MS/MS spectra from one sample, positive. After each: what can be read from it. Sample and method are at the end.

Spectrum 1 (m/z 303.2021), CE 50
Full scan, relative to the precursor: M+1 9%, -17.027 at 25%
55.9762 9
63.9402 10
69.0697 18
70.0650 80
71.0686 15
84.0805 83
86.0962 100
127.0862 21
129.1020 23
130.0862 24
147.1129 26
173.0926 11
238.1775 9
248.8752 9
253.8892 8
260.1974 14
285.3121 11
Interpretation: Likely formula C13H26N4O4 ([M+H]+, ion C13H27N4O4+). RT = 473 s.
Possible structures for C13H26N4O4 [M+H]+ (probability): CCC(C)C(NC(N)=O)C(=O)NC(CCCCN)C(=O)O (in silico): 17% | other: 83%
Peak formulas, by exact mass: 260.1974 C12H26N3O3+ loss of HNCO | 173.0926 C7H13N2O3+ | 147.1129 C6H15N2O2+ | 130.0862 C6H12NO2+ | 129.1020 C6H13N2O+ | 127.0862 C6H11N2O+ | 86.0962 C5H12N+ | 84.0805 C5H10N+ | 70.0650 C4H8N+ | 69.0697 C5H9+

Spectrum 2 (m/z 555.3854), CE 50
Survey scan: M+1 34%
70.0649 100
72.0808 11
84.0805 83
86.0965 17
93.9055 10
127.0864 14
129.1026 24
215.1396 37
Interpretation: Ion formula C27H51N6O6+; adduct and structure open. RT = 473 s.
Peak formulas, by exact mass: 215.1396 C10H19N2O3+ | 129.1026 C6H13N2O+ | 127.0864 C6H11N2O+ | 86.0965 C5H12N+ | 84.0805 C5H10N+ | 72.0808 C4H10N+ | 70.0649 C4H8N+

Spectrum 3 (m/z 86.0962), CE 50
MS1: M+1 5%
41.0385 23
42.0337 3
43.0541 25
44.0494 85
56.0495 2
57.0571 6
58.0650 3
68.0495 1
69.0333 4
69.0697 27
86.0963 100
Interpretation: Ion formula C5H12N+; adduct and structure open. RT = 472 s.
Peak formulas, by exact mass: 86.0963 C5H12N+ (precursor) | 69.0697 C5H9+ loss of NH3 | 44.0494 C2H6N+ loss of C3H6 | 43.0541 C3H7+ loss of C2H5N | 41.0385 C3H5+ loss of C2H7N

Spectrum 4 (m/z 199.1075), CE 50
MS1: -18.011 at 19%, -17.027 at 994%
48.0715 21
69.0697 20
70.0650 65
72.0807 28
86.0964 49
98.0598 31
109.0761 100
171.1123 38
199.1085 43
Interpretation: Ion formula C9H15N2O3+; adduct and structure open. RT = 472 s.
Peak formulas, by exact mass: 199.1085 C9H15N2O3+ (precursor) | 171.1123 C8H15N2O2+ loss of CO | 109.0761 C6H9N2+ loss of C3H6O3 | 98.0598 C5H8NO+ | 86.0964 C5H12N+ | 72.0807 C4H10N+ | 70.0650 C4H8N+ | 69.0697 C5H9+

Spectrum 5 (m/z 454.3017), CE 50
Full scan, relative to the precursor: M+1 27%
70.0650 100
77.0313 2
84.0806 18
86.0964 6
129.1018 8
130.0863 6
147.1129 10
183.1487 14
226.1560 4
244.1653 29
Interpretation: Ion formula C22H40N5O5+; adduct and structure open. RT = 472 s.
Peak formulas, by exact mass: 244.1653 C11H22N3O3+ | 183.1487 C10H19N2O+ | 147.1129 C6H15N2O2+ | 130.0863 C6H12NO2+ | 129.1018 C6H13N2O+ | 86.0964 C5H12N+ | 84.0806 C5H10N+ | 70.0650 C4H8N+

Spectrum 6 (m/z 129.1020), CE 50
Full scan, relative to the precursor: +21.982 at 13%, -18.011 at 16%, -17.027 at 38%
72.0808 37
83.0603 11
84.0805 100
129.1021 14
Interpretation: Ion formula C6H13N2O+; adduct and structure open. Possibly formed in the source. RT = 472 s.
Peak formulas, by exact mass: 129.1021 C6H13N2O+ (precursor) | 84.0805 C5H10N+ loss of CH3NO | 83.0603 C4H7N2+ loss of C2H6O | 72.0808 C4H10N+ loss of C2H3NO

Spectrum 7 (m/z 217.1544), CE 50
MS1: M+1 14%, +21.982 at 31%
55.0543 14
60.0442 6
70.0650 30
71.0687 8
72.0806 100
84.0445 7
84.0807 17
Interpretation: Likely formula C10H20N2O3 ([M+H]+, ion C10H21N2O3+). RT = 473 s.
Possible structures for C10H20N2O3 [M+H]+ (probability): Valylvaline, CC(C)C(N)C(=O)NC(C(=O)O)C(C)C: 13% | other: 87%
Peak formulas, by exact mass: 84.0807 C5H10N+ | 84.0445 C4H6NO+ | 72.0806 C4H10N+ | 70.0650 C4H8N+ | 60.0442 C2H6NO+ | 55.0543 C4H7+

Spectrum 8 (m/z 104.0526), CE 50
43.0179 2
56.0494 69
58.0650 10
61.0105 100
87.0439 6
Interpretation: Ion formula C4H10NS+; adduct and structure open. Possibly formed in the source. RT = 473 s.
Peak formulas, by exact mass: 61.0105 C2H5S+ loss of C2H5N | 58.0650 C3H8N+ loss of CH2S | 56.0494 C3H6N+ loss of CH4S

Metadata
Species: Escherichia coli
Mass spectrometer: Thermo Orbitrap Exploris 240
Time: 0 h
Strain: clinical isolate
Dose: 4x MIC
Material: culture supernatant
Data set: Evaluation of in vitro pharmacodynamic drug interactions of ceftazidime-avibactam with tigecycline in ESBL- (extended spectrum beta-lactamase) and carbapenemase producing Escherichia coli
